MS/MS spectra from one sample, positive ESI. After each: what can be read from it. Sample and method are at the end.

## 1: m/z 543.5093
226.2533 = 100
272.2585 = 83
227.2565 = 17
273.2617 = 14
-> Ion formula C32H67N2O4+; adduct and structure open. Observed at 10.4 min.
Fragment ions: 272.2585 C16H34NO2+; 226.2533 C15H32N+

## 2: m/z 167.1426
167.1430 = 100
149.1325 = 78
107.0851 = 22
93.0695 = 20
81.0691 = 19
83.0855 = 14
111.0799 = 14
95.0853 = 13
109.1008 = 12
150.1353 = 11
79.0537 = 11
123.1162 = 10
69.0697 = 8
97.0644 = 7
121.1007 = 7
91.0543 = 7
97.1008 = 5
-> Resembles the [M+H-H2O]+ spectrum of FA 14:1 (m/z 209.1900); the precursor differs by -C3H6. That gives C11H19O+. Treat the relationship as a lead only. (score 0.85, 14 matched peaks). Observed at 10.6 min.
Fragment ions: 167.1430 C11H19O+ (precursor); 149.1325 C11H17+ (loss of H2O); 123.1162 C9H15+ (loss of C2H4O); 121.1007 C9H13+ (loss of C2H6O); 111.0799 C7H11O+ (loss of C4H8); 109.1008 C8H13+ (loss of C3H6O); 107.0851 C8H11+ (loss of C3H8O); 97.1008 C7H13+ (loss of C4H6O); 97.0644 C6H9O+ (loss of C5H10); 95.0853 C7H11+ (loss of C4H8O); 93.0695 C7H9+ (loss of C4H10O); 83.0855 C6H11+ (loss of C5H8O); 81.0691 C6H9+ (loss of C5H10O); 79.0537 C6H7+ (loss of C5H12O); 69.0697 C5H9+ (loss of C6H10O)

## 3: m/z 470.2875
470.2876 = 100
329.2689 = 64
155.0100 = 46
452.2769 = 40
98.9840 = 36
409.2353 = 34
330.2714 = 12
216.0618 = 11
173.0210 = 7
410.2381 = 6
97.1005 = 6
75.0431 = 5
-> C21H45NO8P+; most likely C21H44NO8P as [M+H]+. No structure assigned. Likely class: Glycerophospholipids. Observed at 10.7 min.
Chance of each structure for C21H44NO8P [M+H]+: NCCOP(=O)(O)OCC(O)COCCCCCCCCCCCCCCCC(=O)O (in silico): 10%; something else: 90%
Fragment ions: 470.2876 C21H45NO8P+ (precursor); 452.2769 C21H43NO7P+ (loss of H2O); 409.2353 C19H38O7P+ (loss of C2H7NO); 329.2689 C19H37O4+ (loss of C2H8NO4P); 216.0618 C5H15NO6P+; 173.0210 C3H10O6P+; 155.0100 C3H8O5P+; 98.9840 H4O4P+; 97.1005 C7H13+; 75.0431 C3H7O2+

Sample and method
Sample origin: Burkholderia
Mass spectrometer: impact
Extract: ethyl acetate
Strain: Burkholderia cenocepacia J2315
Medium: LB
Treatment: untreated control
Time: 48 h
Project: Burkholderia trimethoprim LB
